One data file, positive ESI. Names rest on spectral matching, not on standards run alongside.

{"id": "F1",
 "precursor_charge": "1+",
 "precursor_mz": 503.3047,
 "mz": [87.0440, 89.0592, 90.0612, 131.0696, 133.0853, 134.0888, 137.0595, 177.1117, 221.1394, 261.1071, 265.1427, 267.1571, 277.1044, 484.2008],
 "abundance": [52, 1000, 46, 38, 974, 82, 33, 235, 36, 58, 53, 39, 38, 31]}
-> [M+H]+, C22H46O12, OCCOCCOCCOCCOCCOCCOCCOCCOCCOCCOCCO, undecaethylene glycol [level 2]. Belongs to Organic oxygen compounds > Organooxygen compounds. tR 3.2 min.
Peaks: m/z 87.0440 C4H7O2+ | m/z 89.0592 C4H9O2+ | m/z 131.0696 C6H11O3+ | m/z 133.0853 C6H13O3+ | m/z 177.1117 C8H17O4+

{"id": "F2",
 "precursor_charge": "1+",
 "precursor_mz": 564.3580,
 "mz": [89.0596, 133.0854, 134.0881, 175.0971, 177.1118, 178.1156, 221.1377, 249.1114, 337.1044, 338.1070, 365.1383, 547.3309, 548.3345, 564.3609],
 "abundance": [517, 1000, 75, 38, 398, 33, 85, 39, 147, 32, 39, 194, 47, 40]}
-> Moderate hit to dodecaethylene glycol, OCCOCCOCCOCCOCCOCCOCCOCCOCCOCCOCCOCCO; C24H50O13 as [M+NH4]+. The formula is firmer than the structure. (Organic oxygen compounds / Organooxygen compounds). tR 3.3 min.
Peaks: m/z 89.0596 C4H9O2+ | m/z 133.0854 C6H13O3+ | m/z 175.0971 C8H15O4+ | m/z 177.1118 C8H17O4+ | m/z 221.1377 C10H21O5+ | m/z 547.3309 C24H51O13+ loss of NH3 | m/z 564.3609 precursor

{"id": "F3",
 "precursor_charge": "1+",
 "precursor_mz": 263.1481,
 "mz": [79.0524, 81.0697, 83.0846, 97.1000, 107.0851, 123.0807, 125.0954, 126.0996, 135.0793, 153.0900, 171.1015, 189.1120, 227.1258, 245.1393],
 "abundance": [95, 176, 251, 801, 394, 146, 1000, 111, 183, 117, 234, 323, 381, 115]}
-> Tentative: MG 9:1;O2 (C12H22O6, [M+H]+). Only the carbons, unsaturation and extra oxygens of the chain are known. (monoacylglycerol). tR 3.4 min.
Peaks: m/z 81.0697 C6H9+ | m/z 83.0846 C6H11+ | m/z 97.1000 C7H13+ | m/z 107.0851 C8H11+ | m/z 125.0954 C8H13O+ | m/z 135.0793 C9H11O+ | m/z 153.0900 C9H13O2+ | m/z 171.1015 C9H15O3+ loss of C3H8O3 | m/z 189.1120 C9H17O4+ loss of C3H6O2 | m/z 227.1258 C12H19O4+ loss of 2 H2O | m/z 245.1393 C12H21O5+ loss of H2O

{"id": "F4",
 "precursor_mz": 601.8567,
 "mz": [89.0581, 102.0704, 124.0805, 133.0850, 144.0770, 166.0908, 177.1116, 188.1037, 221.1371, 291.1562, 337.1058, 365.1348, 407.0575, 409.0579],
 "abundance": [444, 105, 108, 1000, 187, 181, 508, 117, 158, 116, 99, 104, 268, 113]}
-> Not annotated. tR 4.1 min.

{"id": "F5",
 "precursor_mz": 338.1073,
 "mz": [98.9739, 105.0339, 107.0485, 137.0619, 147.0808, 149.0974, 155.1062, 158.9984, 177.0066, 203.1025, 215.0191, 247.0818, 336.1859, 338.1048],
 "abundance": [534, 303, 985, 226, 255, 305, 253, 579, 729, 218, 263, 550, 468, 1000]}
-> Unknown. tR 4.2 min.

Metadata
Organism or sample type: Homo sapiens
Mass spectrometer: maXis
Preparation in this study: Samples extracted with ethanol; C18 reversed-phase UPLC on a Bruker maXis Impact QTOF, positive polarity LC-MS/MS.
Sample: material: oral cavity swab; clinical group: healthy late preterm infant; method: C18 RP-UPLC maXis Impact positive mode
